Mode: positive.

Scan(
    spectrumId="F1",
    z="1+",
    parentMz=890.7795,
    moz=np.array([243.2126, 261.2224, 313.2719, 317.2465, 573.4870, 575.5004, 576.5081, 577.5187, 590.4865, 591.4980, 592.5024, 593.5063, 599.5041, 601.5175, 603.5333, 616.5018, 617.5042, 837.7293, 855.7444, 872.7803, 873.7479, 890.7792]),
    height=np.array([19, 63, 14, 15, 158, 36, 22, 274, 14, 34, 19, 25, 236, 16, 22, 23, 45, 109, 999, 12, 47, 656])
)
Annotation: Ion C55H104NO7+, likely [M+NH4]+ of C55H100O7; structure open. It comes off at 9.3 min.
Assigned peaks: m/z 890.7792 precursor; m/z 855.7444 C55H99O6+; m/z 577.5187 C37H69O4+; m/z 573.4870 C37H65O4+; m/z 261.2224 C18H29O+

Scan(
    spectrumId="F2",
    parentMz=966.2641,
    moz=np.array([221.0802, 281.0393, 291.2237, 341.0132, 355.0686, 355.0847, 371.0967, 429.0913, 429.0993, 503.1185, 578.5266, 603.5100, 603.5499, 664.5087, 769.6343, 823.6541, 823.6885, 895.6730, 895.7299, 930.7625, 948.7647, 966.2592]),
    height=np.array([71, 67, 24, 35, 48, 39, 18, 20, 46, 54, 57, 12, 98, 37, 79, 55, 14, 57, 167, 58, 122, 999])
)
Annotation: Unassigned. It comes off at 9.6 min.

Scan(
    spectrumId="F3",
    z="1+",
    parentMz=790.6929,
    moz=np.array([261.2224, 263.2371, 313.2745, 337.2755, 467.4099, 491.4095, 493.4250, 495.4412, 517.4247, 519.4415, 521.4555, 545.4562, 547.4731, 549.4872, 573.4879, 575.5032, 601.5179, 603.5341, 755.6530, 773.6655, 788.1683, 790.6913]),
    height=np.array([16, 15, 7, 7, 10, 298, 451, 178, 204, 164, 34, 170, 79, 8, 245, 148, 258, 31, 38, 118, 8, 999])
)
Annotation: Lipid: TG 46:3 (C49H88O6, [M+NH4]+). Sum composition; the individual chains are not resolved. It comes off at 9.6 min.
Assigned peaks: m/z 790.6913 precursor; m/z 773.6655 C49H89O6+; m/z 755.6530 C49H87O5+; m/z 603.5341 C39H71O4+; m/z 601.5179 C39H69O4+; m/z 575.5032 C37H67O4+; m/z 573.4879 C37H65O4+; m/z 547.4731 C35H63O4+; m/z 545.4562 C35H61O4+; m/z 521.4555 C33H61O4+; m/z 519.4415 C33H59O4+; m/z 517.4247 C33H57O4+; m/z 495.4412 C31H59O4+; m/z 493.4250 C31H57O4+; m/z 491.4095 C31H55O4+

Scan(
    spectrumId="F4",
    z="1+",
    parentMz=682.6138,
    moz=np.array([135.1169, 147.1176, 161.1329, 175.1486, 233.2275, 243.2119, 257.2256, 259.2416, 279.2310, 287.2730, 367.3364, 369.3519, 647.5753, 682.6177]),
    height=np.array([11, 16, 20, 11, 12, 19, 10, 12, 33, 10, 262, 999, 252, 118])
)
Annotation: [M+NH4]+ of CE 18:2;O, C45H76O3. It comes off at 9.3 min.
Assigned peaks: m/z 682.6177 precursor; m/z 647.5753 C45H75O2+; m/z 369.3519 C27H45+; m/z 367.3364 C27H43+

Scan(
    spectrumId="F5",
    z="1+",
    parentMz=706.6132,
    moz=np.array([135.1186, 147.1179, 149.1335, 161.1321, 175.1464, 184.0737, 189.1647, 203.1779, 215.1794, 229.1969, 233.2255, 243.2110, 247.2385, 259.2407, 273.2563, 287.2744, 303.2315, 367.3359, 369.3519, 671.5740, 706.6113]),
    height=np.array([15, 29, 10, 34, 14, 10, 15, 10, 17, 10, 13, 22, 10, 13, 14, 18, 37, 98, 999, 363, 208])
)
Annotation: [M+NH4]+ of CE 20:4;O, C47H76O3. It comes off at 9.2 min.
Assigned peaks: m/z 706.6113 precursor; m/z 671.5740 C47H75O2+; m/z 369.3519 C27H45+; m/z 367.3359 C27H43+

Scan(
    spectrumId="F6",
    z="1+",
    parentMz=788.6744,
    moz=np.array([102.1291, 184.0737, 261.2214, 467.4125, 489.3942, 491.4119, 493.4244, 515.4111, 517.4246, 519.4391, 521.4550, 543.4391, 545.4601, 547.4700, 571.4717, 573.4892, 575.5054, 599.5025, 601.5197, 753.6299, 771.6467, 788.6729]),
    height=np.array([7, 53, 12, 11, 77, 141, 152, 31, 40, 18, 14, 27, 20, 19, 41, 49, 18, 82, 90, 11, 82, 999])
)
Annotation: Lipid: TG 46:4 (C49H86O6, [M+NH4]+). Only the total of carbons and double bonds is known. It comes off at 9.4 min.
Assigned peaks: m/z 788.6729 precursor; m/z 601.5197 C39H69O4+; m/z 599.5025 C39H67O4+; m/z 575.5054 C37H67O4+; m/z 573.4892 C37H65O4+; m/z 571.4717 C37H63O4+; m/z 545.4601 C35H61O4+; m/z 543.4391 C35H59O4+; m/z 521.4550 C33H61O4+; m/z 519.4391 C33H59O4+; m/z 517.4246 C33H57O4+; m/z 515.4111 C33H55O4+; m/z 493.4244 C31H57O4+; m/z 491.4119 C31H55O4+; m/z 489.3942 C31H53O4+; m/z 467.4125 C29H55O4+; m/z 261.2214 C18H29O+

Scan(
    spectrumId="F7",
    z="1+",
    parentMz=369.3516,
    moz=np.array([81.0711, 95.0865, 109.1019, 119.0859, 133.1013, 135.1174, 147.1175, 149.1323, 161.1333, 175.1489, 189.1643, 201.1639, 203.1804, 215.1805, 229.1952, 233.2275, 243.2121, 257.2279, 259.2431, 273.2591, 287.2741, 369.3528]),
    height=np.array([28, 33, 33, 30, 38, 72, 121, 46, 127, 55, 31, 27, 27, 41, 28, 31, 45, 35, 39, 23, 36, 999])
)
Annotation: Ion formula C27H45+; adduct and structure open. Likely class: Steroids and steroid derivatives. It comes off at 9.2 min.
Assigned peaks: m/z 369.3528 precursor; m/z 287.2741 C21H35+; m/z 273.2591 C20H33+; m/z 259.2431 C19H31+; m/z 257.2279 C19H29+; m/z 243.2121 C18H27+; m/z 233.2275 C17H29+; m/z 229.1952 C17H25+; m/z 215.1805 C16H23+; m/z 203.1804 C15H23+; m/z 201.1639 C15H21+; m/z 189.1643 C14H21+; m/z 175.1489 C13H19+; m/z 161.1333 C12H17+; m/z 149.1323 C11H17+; m/z 147.1175 C11H15+; m/z 135.1174 C10H15+; m/z 133.1013 C10H13+; m/z 119.0859 C9H11+; m/z 109.1019 C8H13+; m/z 95.0865 C7H11+; m/z 81.0711 C6H9+

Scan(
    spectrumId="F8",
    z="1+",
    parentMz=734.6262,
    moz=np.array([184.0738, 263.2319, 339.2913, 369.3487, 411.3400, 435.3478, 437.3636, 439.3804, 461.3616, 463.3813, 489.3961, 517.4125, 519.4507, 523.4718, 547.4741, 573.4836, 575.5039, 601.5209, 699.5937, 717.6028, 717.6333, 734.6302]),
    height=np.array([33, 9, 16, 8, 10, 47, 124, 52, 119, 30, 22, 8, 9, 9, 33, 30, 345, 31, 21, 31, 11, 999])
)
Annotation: [M+NH4]+ of TG 42:3, C45H80O6 (rule-based lipid annotation). Only the total of carbons and double bonds is known. It comes off at 9.0 min.
Assigned peaks: m/z 734.6302 precursor; m/z 717.6028 C45H81O6+; m/z 699.5937 C45H79O5+; m/z 601.5209 C39H69O4+; m/z 575.5039 C37H67O4+; m/z 547.4741 C35H63O4+; m/z 489.3961 C31H53O4+; m/z 463.3813 C29H51O4+; m/z 461.3616 C29H49O4+; m/z 439.3804 C27H51O4+; m/z 437.3636 C27H49O4+; m/z 435.3478 C27H47O4+; m/z 339.2913 C21H39O3+

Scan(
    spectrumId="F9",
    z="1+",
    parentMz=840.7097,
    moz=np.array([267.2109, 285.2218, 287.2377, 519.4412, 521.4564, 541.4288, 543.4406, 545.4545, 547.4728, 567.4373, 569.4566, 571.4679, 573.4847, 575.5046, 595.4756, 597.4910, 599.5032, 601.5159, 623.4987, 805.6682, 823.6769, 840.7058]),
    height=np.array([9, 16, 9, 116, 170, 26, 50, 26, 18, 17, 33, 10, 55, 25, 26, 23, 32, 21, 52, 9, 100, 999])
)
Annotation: Level 3: TG 50:6 | C53H90O6 | [M+NH4]+. Only the total of carbons and double bonds is known. It comes off at 9.6 min.
Assigned peaks: m/z 840.7058 precursor; m/z 805.6682 C53H89O5+; m/z 599.5032 C39H67O4+; m/z 597.4910 C39H65O4+; m/z 595.4756 C39H63O4+; m/z 575.5046 C37H67O4+; m/z 569.4566 C37H61O4+; m/z 547.4728 C35H63O4+; m/z 543.4406 C35H59O4+; m/z 541.4288 C35H57O4+; m/z 521.4564 C33H61O4+; m/z 519.4412 C33H59O4+; m/z 287.2377 C20H31O+; m/z 285.2218 C20H29O+; m/z 267.2109 C20H27+

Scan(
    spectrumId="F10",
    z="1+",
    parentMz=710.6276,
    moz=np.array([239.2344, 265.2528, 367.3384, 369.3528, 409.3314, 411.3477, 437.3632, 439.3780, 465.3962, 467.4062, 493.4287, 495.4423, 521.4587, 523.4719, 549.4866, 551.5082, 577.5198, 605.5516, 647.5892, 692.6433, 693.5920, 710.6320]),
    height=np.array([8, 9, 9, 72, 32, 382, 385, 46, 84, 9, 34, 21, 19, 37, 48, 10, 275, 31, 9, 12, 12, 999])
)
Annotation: Lipid: TG 40:1 (C43H80O6, [M+NH4]+). Sum composition; the individual chains are not resolved. It comes off at 9.2 min.
Assigned peaks: m/z 710.6320 precursor; m/z 605.5516 C39H73O4+; m/z 577.5198 C37H69O4+; m/z 549.4866 C35H65O4+; m/z 523.4719 C33H63O4+; m/z 521.4587 C33H61O4+; m/z 495.4423 C31H59O4+; m/z 493.4287 C31H57O4+; m/z 465.3962 C29H53O4+; m/z 439.3780 C27H51O4+; m/z 437.3632 C27H49O4+; m/z 411.3477 C25H47O4+; m/z 409.3314 C25H45O4+; m/z 369.3528 C27H45+

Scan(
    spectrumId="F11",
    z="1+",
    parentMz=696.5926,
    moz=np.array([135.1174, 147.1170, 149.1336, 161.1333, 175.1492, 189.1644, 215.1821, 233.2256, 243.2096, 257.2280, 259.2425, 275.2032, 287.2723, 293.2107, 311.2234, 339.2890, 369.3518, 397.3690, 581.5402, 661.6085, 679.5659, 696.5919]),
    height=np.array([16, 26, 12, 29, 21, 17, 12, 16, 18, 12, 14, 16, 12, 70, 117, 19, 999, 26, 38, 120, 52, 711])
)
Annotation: Ion C45H78NO4+, likely [M+NH4]+ of C45H74O4; structure open. Likely class: Steroids and steroid derivatives. It comes off at 9.3 min.
Assigned peaks: m/z 696.5919 precursor; m/z 679.5659 C45H75O4+; m/z 369.3518 C27H45+; m/z 311.2234 C18H31O4+; m/z 293.2107 C18H29O3+

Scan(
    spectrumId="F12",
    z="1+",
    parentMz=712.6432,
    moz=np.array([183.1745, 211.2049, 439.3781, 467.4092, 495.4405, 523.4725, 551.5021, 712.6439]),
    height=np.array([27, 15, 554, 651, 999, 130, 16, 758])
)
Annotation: [M+NH4]+ of TG 40:0, C43H82O6 (rule-based lipid annotation). Sum composition; the individual chains are not resolved. It comes off at 9.4 min.
Assigned peaks: m/z 712.6439 precursor; m/z 523.4725 C33H63O4+; m/z 495.4405 C31H59O4+; m/z 467.4092 C29H55O4+; m/z 439.3781 C27H51O4+

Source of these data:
Organism: Rattus norvegicus
Study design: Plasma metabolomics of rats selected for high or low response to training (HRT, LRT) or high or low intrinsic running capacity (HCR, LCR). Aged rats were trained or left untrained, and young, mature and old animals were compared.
Material: plasma
Method: RP LC-QTOF
Study: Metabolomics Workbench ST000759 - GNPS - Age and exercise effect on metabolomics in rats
